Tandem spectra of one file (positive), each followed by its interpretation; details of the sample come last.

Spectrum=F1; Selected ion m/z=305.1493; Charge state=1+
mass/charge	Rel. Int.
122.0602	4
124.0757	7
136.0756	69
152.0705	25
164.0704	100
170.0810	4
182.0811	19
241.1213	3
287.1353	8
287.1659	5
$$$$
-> Ion formula C16H21N2O4+; adduct and structure open. Likely class: Pyridines and derivatives. Confidence 1.00. tR 291 s.
Peaks:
- 124.0757 C7H10NO+
- 136.0756 C8H10NO+
- 152.0705 C8H10NO2+
- 164.0704 C9H10NO2+
- 170.0810 C8H12NO3+
- 182.0811 C9H12NO3+

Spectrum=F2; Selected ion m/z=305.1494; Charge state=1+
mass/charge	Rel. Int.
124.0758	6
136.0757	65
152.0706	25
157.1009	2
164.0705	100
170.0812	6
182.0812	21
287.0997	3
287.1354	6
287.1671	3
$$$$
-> Ion formula C16H21N2O4+; adduct and structure open. Likely class: Pyridines and derivatives. Confidence 1.00. tR 283 s.
Peaks:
- 124.0758 C7H10NO+
- 136.0757 C8H10NO+
- 152.0706 C8H10NO2+
- 164.0705 C9H10NO2+
- 170.0812 C8H12NO3+
- 182.0812 C9H12NO3+

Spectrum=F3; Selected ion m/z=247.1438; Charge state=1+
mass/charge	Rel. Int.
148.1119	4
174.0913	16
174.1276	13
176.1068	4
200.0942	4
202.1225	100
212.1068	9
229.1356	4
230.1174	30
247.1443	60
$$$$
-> Ion formula C14H19N2O2+; adduct and structure open. Confidence 1.00. tR 298 s.
Peaks:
- 174.0913 C11H12NO+ (loss of C3H7NO)
- 174.1276 C12H16N+ (loss of C2H3NO2)
- 202.1225 C13H16NO+ (loss of CH3NO)
- 212.1068 C14H14NO+ (loss of H2O + NH3)
- 230.1174 C14H16NO2+ (loss of NH3)
- 247.1443 C14H19N2O2+ (precursor)

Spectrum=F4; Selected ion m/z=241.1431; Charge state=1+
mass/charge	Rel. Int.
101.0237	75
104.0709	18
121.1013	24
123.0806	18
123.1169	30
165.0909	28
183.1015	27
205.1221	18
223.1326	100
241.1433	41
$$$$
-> Likely formula C13H20O4 ([M+H]+, ion C13H21O4+). Confidence 0.93. tR 294 s.
Peaks:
- 101.0237 C4H5O3+
- 123.1169 C9H15+
- 165.0909 C10H13O2+ (loss of C3H8O2)
- 183.1015 C10H15O3+ (loss of C3H6O)
- 205.1221 C13H17O2+ (loss of 2 H2O)
- 223.1326 C13H19O3+ (loss of H2O)
- 241.1433 C13H21O4+ (precursor)

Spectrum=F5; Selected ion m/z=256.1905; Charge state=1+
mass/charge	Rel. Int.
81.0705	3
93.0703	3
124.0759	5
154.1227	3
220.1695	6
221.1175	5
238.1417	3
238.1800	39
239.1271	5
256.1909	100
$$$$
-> Ion formula C14H26NO3+; adduct and structure open. Confidence 0.98. tR 264 s.
Peaks:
- 81.0705 C6H9+
- 93.0703 C7H9+
- 124.0759 C7H10NO+
- 154.1227 C9H16NO+
- 220.1695 C14H22NO+ (loss of 2 H2O)
- 238.1800 C14H24NO2+ (loss of H2O)
- 256.1909 C14H26NO3+ (precursor)

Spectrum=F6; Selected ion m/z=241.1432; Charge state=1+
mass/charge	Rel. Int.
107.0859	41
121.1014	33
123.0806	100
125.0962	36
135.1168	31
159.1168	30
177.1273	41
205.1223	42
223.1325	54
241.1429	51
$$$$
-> Likely formula C13H20O4 ([M+H]+, ion C13H21O4+). Confidence 0.90. tR 273 s.
Peaks:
- 107.0859 C8H11+
- 125.0962 C8H13O+
- 135.1168 C10H15+
- 159.1168 C12H15+ (loss of CH6O4)
- 177.1273 C12H17O+ (loss of CH2O2 + H2O)
- 205.1223 C13H17O2+ (loss of 2 H2O)
- 223.1325 C13H19O3+ (loss of H2O)
- 241.1429 C13H21O4+ (precursor)

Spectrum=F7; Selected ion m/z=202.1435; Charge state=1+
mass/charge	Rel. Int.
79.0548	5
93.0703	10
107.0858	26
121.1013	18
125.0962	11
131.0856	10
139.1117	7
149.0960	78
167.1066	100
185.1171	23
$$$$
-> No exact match. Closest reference: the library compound, CC(C)(O)C1CC=C(CCO)C(O)C1 ([M+NH4]+ 218.1751), shifted by -16.0313 (-CH4). 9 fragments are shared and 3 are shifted. So [M+NH4]+ of C10H16O3. Treat the relationship as a lead only. tR 291 s.
Peaks:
- 79.0548 C6H7+
- 93.0703 C7H9+
- 107.0858 C8H11+ (loss of C2H9NO3)
- 125.0962 C8H13O+ (loss of C2H7NO2)
- 131.0856 C10H11+ (loss of H9NO3)
- 149.0960 C10H13O+ (loss of 2 H2O + NH3)
- 167.1066 C10H15O2+ (loss of H2O + NH3)

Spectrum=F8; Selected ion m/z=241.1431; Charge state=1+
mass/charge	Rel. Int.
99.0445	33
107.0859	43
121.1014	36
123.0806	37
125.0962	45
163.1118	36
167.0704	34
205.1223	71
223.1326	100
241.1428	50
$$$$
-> Likely formula C13H20O4 ([M+H]+, ion C13H21O4+). Confidence 0.84. tR 279 s.
Peaks:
- 99.0445 C5H7O2+
- 107.0859 C8H11+
- 125.0962 C8H13O+
- 163.1118 C11H15O+ (loss of C2H6O3)
- 167.0704 C9H11O3+ (loss of C4H10O)
- 205.1223 C13H17O2+ (loss of 2 H2O)
- 223.1326 C13H19O3+ (loss of H2O)
- 241.1428 C13H21O4+ (precursor)

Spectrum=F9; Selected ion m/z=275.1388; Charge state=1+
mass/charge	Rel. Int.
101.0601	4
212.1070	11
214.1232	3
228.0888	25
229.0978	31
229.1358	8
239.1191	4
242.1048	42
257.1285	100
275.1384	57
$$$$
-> Likely formula C15H18N2O3 ([M+H]+, ion C15H19N2O3+). Confidence 0.92. tR 285 s.
Peaks:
- 212.1070 C14H14NO+ (loss of CH5NO2)
- 228.0888 C13H12N2O2+•
- 229.0978 C13H13N2O2+ (loss of C2H6O)
- 239.1191 C15H15N2O+ (loss of 2 H2O)
- 242.1048 C14H14N2O2+•
- 257.1285 C15H17N2O2+ (loss of H2O)
- 275.1384 C15H19N2O3+ (precursor)

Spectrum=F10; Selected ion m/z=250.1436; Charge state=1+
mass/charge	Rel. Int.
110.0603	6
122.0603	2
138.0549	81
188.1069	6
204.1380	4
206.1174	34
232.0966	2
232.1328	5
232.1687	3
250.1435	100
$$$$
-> Ion formula C14H20NO3+; adduct and structure open. Confidence 0.99. tR 286 s.
Peaks:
- 110.0603 C6H8NO+
- 138.0549 C7H8NO2+
- 188.1069 C12H14NO+ (loss of C2H6O2)
- 204.1380 C13H18NO+ (loss of CH2O2)
- 206.1174 C12H16NO2+ (loss of C2H4O)
- 232.1328 C14H18NO2+ (loss of H2O)
- 250.1435 C14H20NO3+ (precursor)

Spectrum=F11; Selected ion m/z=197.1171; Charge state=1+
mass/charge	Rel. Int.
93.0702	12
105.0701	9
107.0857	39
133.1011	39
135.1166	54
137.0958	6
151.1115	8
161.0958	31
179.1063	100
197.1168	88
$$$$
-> Level 2: Loliolide | C11H16O3 | [M+H]+ | O=C1C=C2C(C)(C)CC(O)CC2(C)O1. Compound class: Organoheterocyclic compounds / Benzofurans. tR 293 s.
Peaks:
- 93.0702 C7H9+
- 105.0701 C8H9+ (loss of C3H8O3)
- 107.0857 C8H11+ (loss of C3H6O3)
- 135.1166 C10H15+ (loss of CH2O3)
- 137.0958 C9H13O+ (loss of C2H4O2)
- 151.1115 C10H15O+ (loss of CH2O2)
- 161.0958 C11H13O+ (loss of 2 H2O)
- 179.1063 C11H15O2+ (loss of H2O)
- 197.1168 C11H17O3+ (precursor)

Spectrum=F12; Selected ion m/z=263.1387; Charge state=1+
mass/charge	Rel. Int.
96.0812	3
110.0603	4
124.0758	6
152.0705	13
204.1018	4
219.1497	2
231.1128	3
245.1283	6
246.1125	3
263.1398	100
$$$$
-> Tentative composition C14H19N2O3+. Confidence 0.64. tR 272 s.
Peaks:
- 96.0812 C6H10N+
- 110.0603 C6H8NO+
- 124.0758 C7H10NO+
- 152.0705 C8H10NO2+
- 204.1018 C12H14NO2+ (loss of C2H5NO)
- 219.1497 C13H19N2O+ (loss of CO2)
- 231.1128 C13H15N2O2+ (loss of CH4O)
- 245.1283 C14H17N2O2+ (loss of H2O)
- 246.1125 C14H16NO3+ (loss of NH3)
- 263.1398 C14H19N2O3+ (precursor)

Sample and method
Source given for the study: environmental samples
Instrument: Q Exactive
Sample: treatment: xenobiotic mix spike; material: seawater extracted on PPL resin; setting: coastal seawater pier; storage ph: 7; time: 20 h; dose: 1 ng
Title: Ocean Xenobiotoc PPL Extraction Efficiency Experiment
